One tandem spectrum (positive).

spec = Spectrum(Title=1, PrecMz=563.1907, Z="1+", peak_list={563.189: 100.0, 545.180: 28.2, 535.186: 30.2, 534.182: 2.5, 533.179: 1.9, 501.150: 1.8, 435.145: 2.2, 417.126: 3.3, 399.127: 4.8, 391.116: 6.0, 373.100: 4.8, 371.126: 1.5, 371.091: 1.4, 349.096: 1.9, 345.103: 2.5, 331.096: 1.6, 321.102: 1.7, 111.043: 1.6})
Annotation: Ion C25H24FN10O5+; neutral C25H23FN10O5, RDBE 19; structure open. Retention 8.8 min.
Fragment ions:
373.100 C14H13N8O5+
533.179 C24H22FN10O4+ (loss of CH2O)
545.180 C25H22FN10O4+ (loss of H2O)
563.189 C25H24FN10O5+ (precursor)

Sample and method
Species: Streptomyces sp. MBT84
Instrument: Shimadzu 9030 QTOF mass spectrometer
This injection: medium: minimal medium agar with 1% glycerol, 0.5% mannitol, 25 mM TES; material: agar culture extract; dose: 100 µM; treatment: catechol; time: 5 days
Data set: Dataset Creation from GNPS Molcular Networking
